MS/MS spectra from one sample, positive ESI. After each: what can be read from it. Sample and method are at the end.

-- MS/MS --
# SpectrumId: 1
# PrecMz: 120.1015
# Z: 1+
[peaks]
m/z=56.050 | relInt=6 | assignment=C3H6N+ (loss of C2H8O2)
m/z=57.034 | relInt=2
m/z=58.065 | relInt=58 | assignment=C3H8N+ (loss of C2H6O2)
m/z=72.081 | relInt=3 | assignment=C4H10N+ (loss of CH4O2)
m/z=74.060 | relInt=13 | assignment=C3H8NO+ (loss of C2H6O)
m/z=84.081 | relInt=34 | assignment=C5H10N+ (loss of 2 H2O)
m/z=102.055 | relInt=3
m/z=102.091 | relInt=39 | assignment=C5H12NO+ (loss of H2O)
m/z=120.102 | relInt=100 | assignment=precursor
-> Ion C5H14NO2+, likely [M+H]+ of C5H13NO2; structure open. Confidence 0.99. Elutes at 0.6 min.
Structure candidates for C5H13NO2 [M+H]+, most likely first: 0.16 3-(ethylamino)propane-1,2-diol, CCNCC(O)CO; 0.84 not listed

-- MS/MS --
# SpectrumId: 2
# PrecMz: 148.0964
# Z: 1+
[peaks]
m/z=56.050 | relInt=3
m/z=70.065 | relInt=6 | assignment=C4H8N+ (loss of C2H6O3)
m/z=82.065 | relInt=3
m/z=84.044 | relInt=99 | assignment=C4H6NO+ (loss of C2H8O2)
m/z=85.048 | relInt=3
m/z=86.060 | relInt=6 | assignment=C4H8NO+ (loss of C2H6O2)
m/z=88.039 | relInt=4 | assignment=C3H6NO2+ (loss of C3H8O)
m/z=94.065 | relInt=4 | assignment=C6H8N+ (loss of 3 H2O)
m/z=102.055 | relInt=32 | assignment=C4H8NO2+ (loss of C2H6O)
m/z=112.076 | relInt=14 | assignment=C6H10NO+ (loss of 2 H2O)
m/z=130.050 | relInt=57
m/z=130.086 | relInt=20 | assignment=C6H12NO2+ (loss of H2O)
m/z=131.053 | relInt=4
m/z=148.097 | relInt=100 | assignment=precursor
-> Ion formula C6H14NO3+; adduct and structure open. Confidence 1.00. Elutes at 0.6 min.

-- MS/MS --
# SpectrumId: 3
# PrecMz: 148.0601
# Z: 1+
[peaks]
m/z=84.044 | relInt=100 | assignment=C4H6NO+ (loss of CH2O2 + H2O)
m/z=88.039 | relInt=7
m/z=102.055 | relInt=39 | assignment=C4H8NO2+ (loss of CH2O2)
m/z=130.050 | relInt=45 | assignment=C5H8NO3+ (loss of H2O)
m/z=148.060 | relInt=12 | assignment=precursor
-> [M+H]+ of glutamic acid (C5H9NO4); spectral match. NC(CCC(=O)O)C(=O)O. (Organic acids and derivatives / Carboxylic acids and derivatives). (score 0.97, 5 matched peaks). Elutes at 0.6 min.

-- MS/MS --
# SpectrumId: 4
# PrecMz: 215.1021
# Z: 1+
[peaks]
m/z=58.065 | relInt=1 | assignment=C3H8N+ (loss of C6H7NO4)
m/z=125.071 | relInt=16 | assignment=C6H9N2O+ (loss of C3H6O3)
m/z=142.948 | relInt=1
m/z=149.071 | relInt=2 | assignment=C8H9N2O+ (loss of CH6O3)
m/z=151.086 | relInt=1
m/z=153.102 | relInt=1
m/z=155.081 | relInt=1
m/z=161.071 | relInt=1 | assignment=C9H9N2O+ (loss of 3 H2O)
m/z=167.081 | relInt=2 | assignment=C8H11N2O2+ (loss of CH4O2)
m/z=169.097 | relInt=1
m/z=179.081 | relInt=3 | assignment=C9H11N2O2+ (loss of 2 H2O)
m/z=197.091 | relInt=11 | assignment=C9H13N2O3+ (loss of H2O)
m/z=215.102 | relInt=100 | assignment=precursor
-> Ion formula C9H15N2O4+; adduct and structure open. Class: Organooxygen compounds. Confidence 0.99. Elutes at 0.6 min.

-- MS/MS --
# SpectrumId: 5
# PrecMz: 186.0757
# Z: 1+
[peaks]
m/z=122.060 | relInt=66 | assignment=C7H8NO+ (loss of CH2O2 + H2O)
m/z=126.055 | relInt=2
m/z=138.055 | relInt=38 | assignment=C7H8NO2+ (loss of CH4O2)
m/z=140.045 | relInt=3
m/z=144.066 | relInt=2
m/z=150.055 | relInt=19 | assignment=C8H8NO2+ (loss of 2 H2O)
m/z=168.065 | relInt=37 | assignment=C8H10NO3+ (loss of H2O)
m/z=186.076 | relInt=100 | assignment=precursor
-> Ion formula C8H12NO4+; adduct and structure open. Confidence 0.98. Elutes at 0.7 min.

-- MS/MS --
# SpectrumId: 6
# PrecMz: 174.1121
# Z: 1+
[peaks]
m/z=68.049 | relInt=4
m/z=70.065 | relInt=17 | assignment=C4H8N+ (loss of C4H8O3)
m/z=112.076 | relInt=8 | assignment=C6H10NO+ (loss of C2H6O2)
m/z=114.055 | relInt=100 | assignment=C5H8NO2+ (loss of C3H8O)
m/z=127.086 | relInt=4
m/z=128.070 | relInt=90 | assignment=C6H10NO2+ (loss of C2H6O)
m/z=128.107 | relInt=9 | assignment=C7H14NO+ (loss of CH2O2)
m/z=129.074 | relInt=4
m/z=130.086 | relInt=9 | assignment=C6H12NO2+ (loss of C2H4O)
m/z=139.075 | relInt=8 | assignment=C8H11O2+ (loss of H2O + NH3)
m/z=155.081 | relInt=3
m/z=156.065 | relInt=6
m/z=156.102 | relInt=10 | assignment=C8H14NO2+ (loss of H2O)
m/z=157.061 | relInt=4
m/z=174.112 | relInt=45 | assignment=precursor
-> Ion formula C8H16NO3+; adduct and structure open. Class: Carboxylic acids and derivatives. Confidence 1.00. Elutes at 0.7 min.

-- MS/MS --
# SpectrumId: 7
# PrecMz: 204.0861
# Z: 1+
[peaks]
m/z=70.065 | relInt=11 | assignment=C4H8N+ (loss of C4H6O5)
m/z=86.060 | relInt=3
m/z=87.044 | relInt=4 | assignment=C4H7O2+ (loss of C4H7NO3)
m/z=98.060 | relInt=3
m/z=112.075 | relInt=7 | assignment=C6H10NO+ (loss of C2H4O4)
m/z=114.055 | relInt=8 | assignment=C5H8NO2+ (loss of C3H6O3)
m/z=116.071 | relInt=9 | assignment=C5H10NO2+ (loss of C3H4O3)
m/z=126.055 | relInt=6 | assignment=C6H8NO2+ (loss of C2H6O3)
m/z=128.070 | relInt=7 | assignment=C6H10NO2+ (loss of C2H4O3)
m/z=138.055 | relInt=8 | assignment=C7H8NO2+ (loss of CH6O3)
m/z=140.071 | relInt=12 | assignment=C7H10NO2+ (loss of CH2O2 + H2O)
m/z=142.086 | relInt=3
m/z=143.090 | relInt=5
m/z=144.065 | relInt=41 | assignment=C6H10NO3+ (loss of C2H4O2)
m/z=144.101 | relInt=9
m/z=158.081 | relInt=100 | assignment=C7H12NO3+ (loss of CH2O2)
m/z=158.117 | relInt=6
m/z=168.065 | relInt=3
m/z=168.101 | relInt=4
m/z=186.075 | relInt=9
m/z=186.112 | relInt=9
m/z=204.084 | relInt=39 | assignment=precursor
-> Ion formula C8H14NO5+; adduct and structure open. Confidence 1.00. Elutes at 0.7 min.

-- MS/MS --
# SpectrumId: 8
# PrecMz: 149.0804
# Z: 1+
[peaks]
m/z=57.034 | relInt=100 | assignment=C3H5O+ (loss of C3H8O3)
m/z=59.049 | relInt=12 | assignment=C3H7O+ (loss of C3H6O3)
m/z=75.044 | relInt=70 | assignment=C3H7O2+ (loss of C3H6O2)
m/z=83.049 | relInt=6 | assignment=C5H7O+ (loss of CH6O3)
m/z=84.044 | relInt=7
m/z=87.044 | relInt=35 | assignment=C4H7O2+ (loss of C2H6O2)
m/z=101.060 | relInt=10 | assignment=C5H9O2+ (loss of CH4O2)
m/z=103.023 | relInt=5
m/z=112.028 | relInt=34
m/z=119.071 | relInt=4 | assignment=C5H11O3+ (loss of CH2O)
m/z=121.034 | relInt=10
m/z=131.002 | relInt=4
m/z=131.070 | relInt=24 | assignment=C6H11O3+ (loss of H2O)
m/z=149.081 | relInt=24 | assignment=precursor
-> Ion formula C6H13O4+; adduct and structure open. Confidence 1.00. Elutes at 0.7 min.

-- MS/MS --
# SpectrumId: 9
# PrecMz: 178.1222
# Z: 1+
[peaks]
m/z=55.935 | relInt=2
m/z=58.065 | relInt=13 | assignment=C3H8N+ (loss of C8H8O)
m/z=60.045 | relInt=1 | assignment=C2H6NO+ (loss of C9H10)
m/z=71.929 | relInt=1
m/z=72.937 | relInt=3
m/z=90.948 | relInt=3
m/z=91.054 | relInt=5 | assignment=C7H7+ (loss of C4H9NO)
m/z=105.963 | relInt=3
m/z=112.028 | relInt=4
m/z=119.049 | relInt=28 | assignment=C8H7O+ (loss of C3H9N)
m/z=120.014 | relInt=2
m/z=132.065 | relInt=1
m/z=132.102 | relInt=1
m/z=133.034 | relInt=2
m/z=146.974 | relInt=3
m/z=149.012 | relInt=1
m/z=149.961 | relInt=2
m/z=154.968 | relInt=1
m/z=156.050 | relInt=3
m/z=160.097 | relInt=1
m/z=164.984 | relInt=3
m/z=178.122 | relInt=100 | assignment=precursor
-> Ion C11H16NO+, likely [M+H]+ of C11H15NO; structure open. Confidence 0.91. Elutes at 0.8 min.

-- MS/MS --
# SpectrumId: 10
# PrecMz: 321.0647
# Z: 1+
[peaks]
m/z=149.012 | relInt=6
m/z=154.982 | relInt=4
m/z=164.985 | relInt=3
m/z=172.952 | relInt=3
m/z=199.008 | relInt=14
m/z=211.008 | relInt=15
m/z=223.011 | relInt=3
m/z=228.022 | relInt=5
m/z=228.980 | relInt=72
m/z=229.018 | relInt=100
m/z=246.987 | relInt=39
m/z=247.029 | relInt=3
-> No confident match or formula. Elutes at 0.8 min.

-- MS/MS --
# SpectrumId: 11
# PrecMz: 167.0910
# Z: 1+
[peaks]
m/z=57.034 | relInt=94 | assignment=C3H5O+ (loss of C3H10O4)
m/z=59.049 | relInt=5 | assignment=C3H7O+ (loss of C3H8O4)
m/z=74.024 | relInt=9
m/z=75.044 | relInt=100 | assignment=C3H7O2+ (loss of C3H8O3)
m/z=87.044 | relInt=13 | assignment=C4H7O2+ (loss of C2H8O3)
m/z=93.055 | relInt=31 | assignment=C3H9O3+ (loss of C3H6O2)
m/z=101.060 | relInt=6 | assignment=C5H9O2+ (loss of CH6O3)
m/z=107.086 | relInt=5
m/z=119.070 | relInt=7 | assignment=C5H11O3+ (loss of CH4O2)
m/z=121.101 | relInt=3
m/z=131.002 | relInt=3
m/z=131.070 | relInt=8 | assignment=C6H11O3+ (loss of 2 H2O)
m/z=149.012 | relInt=5
m/z=149.081 | relInt=13 | assignment=C6H13O4+ (loss of H2O)
m/z=149.096 | relInt=4
m/z=167.091 | relInt=8 | assignment=precursor
-> Ion C6H15O5+, likely [M+H]+ of C6H14O5; structure open. Confidence 0.98. Elutes at 0.8 min.
Structure candidates for C6H14O5 [M+H]+, most likely first: 0.48 Diglycerol, OCC(O)COCC(O)CO; 0.52 not listed

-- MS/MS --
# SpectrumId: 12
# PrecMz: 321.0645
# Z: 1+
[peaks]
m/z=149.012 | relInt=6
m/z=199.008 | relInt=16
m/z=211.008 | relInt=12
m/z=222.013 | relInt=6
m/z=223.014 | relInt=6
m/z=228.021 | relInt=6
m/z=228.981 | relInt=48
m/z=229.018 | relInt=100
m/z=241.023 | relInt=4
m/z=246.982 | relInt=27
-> Not annotated. Elutes at 0.9 min.

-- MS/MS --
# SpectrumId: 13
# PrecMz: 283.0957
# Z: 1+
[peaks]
m/z=95.086 | relInt=3
m/z=123.023 | relInt=3
m/z=135.023 | relInt=14
m/z=153.034 | relInt=4
m/z=161.039 | relInt=3
m/z=173.039 | relInt=6
m/z=191.049 | relInt=3
m/z=209.060 | relInt=100 | assignment=C14H9O2+ (loss of C3H6O2)
m/z=283.096 | relInt=36 | assignment=precursor
-> Precursor ion composition C17H15O4+; no structure assigned. Elutes at 0.9 min.

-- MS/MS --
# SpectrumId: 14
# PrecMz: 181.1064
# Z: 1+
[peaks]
m/z=57.034 | relInt=100 | assignment=C3H5O+ (loss of C4H12O4)
m/z=59.049 | relInt=62 | assignment=C3H7O+ (loss of C4H10O4)
m/z=71.049 | relInt=68 | assignment=C4H7O+ (loss of C3H10O4)
m/z=75.044 | relInt=78 | assignment=C3H7O2+ (loss of C4H10O3)
m/z=87.044 | relInt=32 | assignment=C4H7O2+ (loss of C3H10O3)
m/z=89.060 | relInt=90 | assignment=C4H9O2+ (loss of C3H8O3)
m/z=93.055 | relInt=9 | assignment=C3H9O3+ (loss of C4H8O2)
m/z=96.044 | relInt=9
m/z=105.033 | relInt=9
m/z=107.070 | relInt=10 | assignment=C4H11O3+ (loss of C3H6O2)
m/z=112.028 | relInt=12
m/z=120.044 | relInt=26
m/z=121.101 | relInt=11
m/z=123.044 | relInt=13
m/z=131.070 | relInt=16 | assignment=C6H11O3+ (loss of CH6O2)
m/z=136.076 | relInt=39
m/z=137.071 | relInt=50
m/z=140.041 | relInt=30
m/z=147.044 | relInt=9
m/z=149.046 | relInt=12
m/z=164.034 | relInt=28
m/z=165.055 | relInt=28
-> Ion C7H17O5+, likely [M+H]+ of C7H16O5; structure open. Confidence 0.95. Elutes at 0.9 min.
Structure candidates for C7H16O5 [M+H]+, most likely first: 0.11 3-(2-hydroxy-3-methoxypropoxy)propane-1,2-diol, COCC(O)COCC(O)CO; 0.08 3-[(2S)-3-hydroxy-2-methoxypropoxy]propane-1,2-diol, COC(CO)COCC(O)CO; 0.03 COCC(CO)OC(CO)CO (in silico); 0.78 not listed

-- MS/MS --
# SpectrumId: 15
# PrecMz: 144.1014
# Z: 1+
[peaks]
m/z=57.034 | relInt=1
m/z=70.065 | relInt=3 | assignment=C4H8N+ (loss of C3H6O2)
m/z=71.049 | relInt=2
m/z=81.070 | relInt=1
m/z=84.015 | relInt=2
m/z=84.044 | relInt=4 | assignment=C4H6NO+ (loss of C3H8O)
m/z=84.081 | relInt=37 | assignment=C5H10N+ (loss of C2H4O2)
m/z=84.960 | relInt=2
m/z=85.028 | relInt=2 | assignment=C4H5O2+ (loss of C3H9N)
m/z=98.060 | relInt=5 | assignment=C5H8NO+ (loss of C2H6O)
m/z=98.096 | relInt=48 | assignment=C6H12N+ (loss of CH2O2)
m/z=99.044 | relInt=2 | assignment=C5H7O2+ (loss of C2H7N)
m/z=112.028 | relInt=3
m/z=121.966 | relInt=3
m/z=126.055 | relInt=3
m/z=126.091 | relInt=2 | assignment=C7H12NO+ (loss of H2O)
m/z=144.102 | relInt=100 | assignment=precursor
-> Ion formula C7H14NO2+; adduct and structure open. Confidence 1.00. Elutes at 0.9 min.

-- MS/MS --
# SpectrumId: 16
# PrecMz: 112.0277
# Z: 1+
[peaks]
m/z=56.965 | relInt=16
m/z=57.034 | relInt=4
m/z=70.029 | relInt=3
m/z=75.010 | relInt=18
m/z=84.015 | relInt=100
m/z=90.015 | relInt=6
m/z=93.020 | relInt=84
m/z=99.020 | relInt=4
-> No confident match or formula. Elutes at 0.9 min.

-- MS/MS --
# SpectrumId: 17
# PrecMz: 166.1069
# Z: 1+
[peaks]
m/z=57.034 | relInt=29 | assignment=C3H5O+ (loss of C3H11NO3)
m/z=75.044 | relInt=36 | assignment=C3H7O2+ (loss of C3H9NO2)
m/z=84.960 | relInt=5
m/z=87.044 | relInt=11 | assignment=C4H7O2+ (loss of C2H9NO2)
m/z=93.055 | relInt=6 | assignment=C3H9O3+ (loss of C3H7NO)
m/z=95.049 | relInt=5 | assignment=C6H7O+ (loss of H9NO3)
m/z=101.060 | relInt=5 | assignment=C5H9O2+ (loss of CH7NO2)
m/z=119.049 | relInt=9
m/z=123.044 | relInt=30
m/z=124.048 | relInt=4
m/z=125.954 | relInt=5
m/z=131.001 | relInt=5
m/z=131.070 | relInt=33 | assignment=C6H11O3+ (loss of H2O + NH3)
m/z=146.974 | relInt=4
m/z=147.044 | relInt=7
m/z=147.976 | relInt=4
m/z=149.012 | relInt=9
m/z=149.081 | relInt=100 | assignment=C6H13O4+ (loss of NH3)
-> Ion C6H16NO4+, likely [M+NH4]+ of C6H12O4; structure open. Confidence 0.97. Elutes at 1.0 min.
Structure candidates for C6H12O4 [M+NH4]+, most likely first: 0.12 Glycerol 1-propanoate, CCC(=O)OCC(O)CO; 0.11 3-(oxiran-2-ylmethoxy)propane-1,2-diol, OCC(O)COCC1CO1; 0.07 2-(2-hydroxyethyl)-1,3-dioxan-5-ol, OCCC1OCC(O)CO1; 0.05 [5-(hydroxymethyl)-1,4-dioxan-2-yl]methanol, OCC1COC(CO)CO1; 0.65 not listed

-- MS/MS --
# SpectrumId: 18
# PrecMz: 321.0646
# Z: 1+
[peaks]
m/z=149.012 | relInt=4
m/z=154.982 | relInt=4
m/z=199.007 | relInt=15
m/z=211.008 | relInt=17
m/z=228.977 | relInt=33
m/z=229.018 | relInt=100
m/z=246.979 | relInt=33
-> Not annotated. Elutes at 1.0 min.

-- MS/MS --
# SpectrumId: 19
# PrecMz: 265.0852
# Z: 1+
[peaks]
m/z=57.070 | relInt=3
m/z=123.023 | relInt=2
m/z=135.024 | relInt=8
m/z=149.012 | relInt=1
m/z=153.034 | relInt=3
m/z=161.038 | relInt=2
m/z=166.073 | relInt=3
m/z=173.039 | relInt=5
m/z=191.049 | relInt=18
m/z=209.060 | relInt=46 | assignment=C14H9O2+ (loss of C3H4O)
m/z=217.065 | relInt=4 | assignment=C16H9O+ (loss of CH4O2)
m/z=219.053 | relInt=5
m/z=229.064 | relInt=5 | assignment=C17H9O+ (loss of 2 H2O)
m/z=235.075 | relInt=21 | assignment=C16H11O2+ (loss of CH2O)
m/z=237.064 | relInt=7
m/z=247.075 | relInt=28 | assignment=C17H11O2+ (loss of H2O)
m/z=265.086 | relInt=100 | assignment=precursor
-> Level 4: C17H13O3+. Elutes at 1.0 min.

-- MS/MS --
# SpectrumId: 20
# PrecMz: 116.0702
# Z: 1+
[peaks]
m/z=56.050 | relInt=13 | assignment=C3H6N+ (loss of C2H4O2)
m/z=56.965 | relInt=7
m/z=57.034 | relInt=19 | assignment=C3H5O+ (loss of C2H5NO)
m/z=58.065 | relInt=34 | assignment=C3H8N+ (loss of C2H2O2)
m/z=59.069 | relInt=3
m/z=60.045 | relInt=28 | assignment=C2H6NO+ (loss of C3H4O)
m/z=68.049 | relInt=3 | assignment=C4H6N+ (loss of CH4O2)
m/z=69.070 | relInt=1
m/z=70.065 | relInt=7 | assignment=C4H8N+ (loss of CH2O2)
m/z=72.044 | relInt=4 | assignment=C3H6NO+ (loss of C2H4O)
m/z=74.060 | relInt=33 | assignment=C3H8NO+ (loss of C2H2O)
m/z=75.044 | relInt=6 | assignment=C3H7O2+ (loss of C2H3N)
m/z=76.026 | relInt=2
m/z=84.015 | relInt=3
m/z=87.092 | relInt=23
m/z=88.095 | relInt=2
m/z=93.020 | relInt=2
m/z=98.060 | relInt=4 | assignment=C5H8NO+ (loss of H2O)
m/z=98.984 | relInt=2
m/z=113.964 | relInt=1
m/z=116.071 | relInt=100 | assignment=precursor
-> Ion C5H10NO2+, likely [M+H]+ of C5H9NO2; structure open. Confidence 0.96. Elutes at 1.2 min.

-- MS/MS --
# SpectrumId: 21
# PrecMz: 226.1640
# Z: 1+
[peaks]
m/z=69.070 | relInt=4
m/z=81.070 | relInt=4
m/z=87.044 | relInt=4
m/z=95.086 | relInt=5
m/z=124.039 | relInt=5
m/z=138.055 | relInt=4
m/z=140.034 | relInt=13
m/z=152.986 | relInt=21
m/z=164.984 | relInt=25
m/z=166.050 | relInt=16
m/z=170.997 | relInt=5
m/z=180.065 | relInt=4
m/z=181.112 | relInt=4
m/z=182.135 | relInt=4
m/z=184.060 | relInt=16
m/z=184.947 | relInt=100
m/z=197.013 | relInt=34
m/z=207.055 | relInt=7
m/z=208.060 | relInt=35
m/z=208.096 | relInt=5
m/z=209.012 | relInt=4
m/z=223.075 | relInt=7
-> Not annotated. Elutes at 1.3 min.

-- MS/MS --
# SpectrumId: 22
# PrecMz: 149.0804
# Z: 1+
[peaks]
m/z=57.034 | relInt=100 | assignment=C3H5O+ (loss of C3H8O3)
m/z=59.049 | relInt=10 | assignment=C3H7O+ (loss of C3H6O3)
m/z=75.044 | relInt=67 | assignment=C3H7O2+ (loss of C3H6O2)
m/z=83.049 | relInt=5 | assignment=C5H7O+ (loss of CH6O3)
m/z=87.044 | relInt=35 | assignment=C4H7O2+ (loss of C2H6O2)
m/z=101.060 | relInt=8 | assignment=C5H9O2+ (loss of CH4O2)
m/z=112.028 | relInt=6
m/z=112.991 | relInt=5
m/z=119.070 | relInt=3 | assignment=C5H11O3+ (loss of CH2O)
m/z=131.001 | relInt=6
m/z=131.070 | relInt=18 | assignment=C6H11O3+ (loss of H2O)
m/z=149.081 | relInt=18 | assignment=precursor
-> Level 3: related to the [M+H]+ ion of Ethylene glycol diglycidyl ether, C(COCC1CO1)OCC1CO1, with -C2H2 (-26.0157 Da). Ion C6H13O4+, neutral C6H12O4. Treat the relationship as a lead only. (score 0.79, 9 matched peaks). Elutes at 1.3 min.

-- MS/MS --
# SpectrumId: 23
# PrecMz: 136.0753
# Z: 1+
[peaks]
m/z=72.937 | relInt=18
m/z=79.054 | relInt=4
m/z=81.070 | relInt=3
m/z=84.015 | relInt=10
m/z=90.948 | relInt=18
m/z=91.054 | relInt=99 | assignment=C7H7+ (loss of CH3NO)
m/z=93.020 | relInt=3
m/z=93.070 | relInt=3
m/z=103.023 | relInt=8
m/z=107.049 | relInt=7 | assignment=C7H7O+ (loss of CH3N)
m/z=107.085 | relInt=14
m/z=108.958 | relInt=4
m/z=109.065 | relInt=8 | assignment=C7H9O+ (loss of HCN)
m/z=112.028 | relInt=26
m/z=113.963 | relInt=10
m/z=116.963 | relInt=4
m/z=118.065 | relInt=3
m/z=119.049 | relInt=48 | assignment=C8H7O+ (loss of NH3)
m/z=123.023 | relInt=18
m/z=136.076 | relInt=100 | assignment=precursor
-> Ion formula C8H10NO+; adduct and structure open. Confidence 1.00. Elutes at 1.4 min.

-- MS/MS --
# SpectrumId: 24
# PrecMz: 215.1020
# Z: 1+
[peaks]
m/z=69.070 | relInt=4 | assignment=C5H9+ (loss of C4H6N2O4)
m/z=70.065 | relInt=10 | assignment=C4H8N+ (loss of C5H7NO4)
m/z=95.086 | relInt=5 | assignment=C7H11+ (loss of C2H4N2O4)
m/z=101.060 | relInt=7 | assignment=C5H9O2+ (loss of C4H6N2O2)
m/z=131.930 | relInt=14
m/z=133.076 | relInt=11 | assignment=C8H9N2+ (loss of CH6O4)
m/z=133.927 | relInt=6
m/z=137.071 | relInt=13 | assignment=C7H9N2O+ (loss of C2H6O3)
m/z=139.050 | relInt=6 | assignment=C6H7N2O2+ (loss of C3H8O2)
m/z=141.001 | relInt=7
m/z=146.974 | relInt=8
m/z=149.071 | relInt=13 | assignment=C8H9N2O+ (loss of CH6O3)
m/z=149.940 | relInt=23
m/z=151.087 | relInt=9 | assignment=C8H11N2O+ (loss of CH2O2 + H2O)
m/z=151.938 | relInt=16
m/z=155.082 | relInt=12 | assignment=C7H11N2O2+ (loss of C2H4O2)
m/z=161.071 | relInt=18 | assignment=C9H9N2O+ (loss of 3 H2O)
m/z=167.082 | relInt=21 | assignment=C8H11N2O2+ (loss of CH4O2)
m/z=168.065 | relInt=7 | assignment=C8H10NO3+ (loss of CH5NO)
m/z=179.081 | relInt=56 | assignment=C9H11N2O2+ (loss of 2 H2O)
m/z=197.092 | relInt=60 | assignment=C9H13N2O3+ (loss of H2O)
m/z=215.103 | relInt=100 | assignment=precursor
-> Ion C9H15N2O4+, likely [M+H]+ of C9H14N2O4; structure open. Confidence 0.97. Elutes at 1.6 min.

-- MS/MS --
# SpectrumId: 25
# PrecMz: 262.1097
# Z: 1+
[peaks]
m/z=84.081 | relInt=2 | assignment=C5H10N+ (loss of C6H10O4S)
m/z=85.011 | relInt=3 | assignment=C4H5S+ (loss of C7H15NO4)
m/z=86.096 | relInt=5 | assignment=C5H12N+ (loss of C6H8O4S)
m/z=99.026 | relInt=3 | assignment=C5H7S+ (loss of C6H13NO4)
m/z=100.076 | relInt=2 | assignment=C5H10NO+ (loss of C6H10O3S)
m/z=101.060 | relInt=9 | assignment=C5H9O2+ (loss of C6H11NO2S)
m/z=112.076 | relInt=19 | assignment=C6H10NO+ (loss of C5H10O3S)
m/z=118.086 | relInt=3 | assignment=C5H12NO2+ (loss of C6H8O2S)
m/z=127.021 | relInt=46 | assignment=C6H7OS+ (loss of C5H13NO3)
m/z=130.086 | relInt=3 | assignment=C6H12NO2+ (loss of C5H8O2S)
m/z=144.047 | relInt=4 | assignment=C6H10NOS+ (loss of C5H10O3)
m/z=145.032 | relInt=3 | assignment=C6H9O2S+ (loss of C5H11NO2)
m/z=156.102 | relInt=6 | assignment=C8H14NO2+ (loss of C3H6O2S)
m/z=172.097 | relInt=3 | assignment=C8H14NO3+ (loss of C3H6OS)
m/z=192.102 | relInt=5 | assignment=C11H14NO2+ (loss of H6O2S)
m/z=198.112 | relInt=5 | assignment=C10H16NO3+ (loss of CH4OS)
m/z=204.068 | relInt=6 | assignment=C8H14NO3S+ (loss of C3H6O)
m/z=210.113 | relInt=2 | assignment=C11H16NO3+ (loss of H4OS)
m/z=216.087 | relInt=2
m/z=226.089 | relInt=4 | assignment=C11H16NO2S+ (loss of 2 H2O)
m/z=244.100 | relInt=44 | assignment=C11H18NO3S+ (loss of H2O)
m/z=262.110 | relInt=100 | assignment=precursor
-> Ion formula C11H20NO4S+; adduct and structure open. Confidence 0.94. Elutes at 1.8 min.

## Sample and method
Species: Equus quagga boehmi
MS platform: Q Exactive
Study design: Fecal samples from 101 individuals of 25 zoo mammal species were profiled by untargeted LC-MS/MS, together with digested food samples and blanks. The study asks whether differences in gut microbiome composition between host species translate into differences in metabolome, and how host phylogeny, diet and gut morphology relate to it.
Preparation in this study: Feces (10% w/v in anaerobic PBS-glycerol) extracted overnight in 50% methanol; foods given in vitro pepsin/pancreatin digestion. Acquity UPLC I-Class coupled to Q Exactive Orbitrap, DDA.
Method: LC-MS/MS, Q Exactive, DDA
Extract: 50% methanol
Material: feces
Study: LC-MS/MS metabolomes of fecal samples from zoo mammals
Tags: Feces
Repository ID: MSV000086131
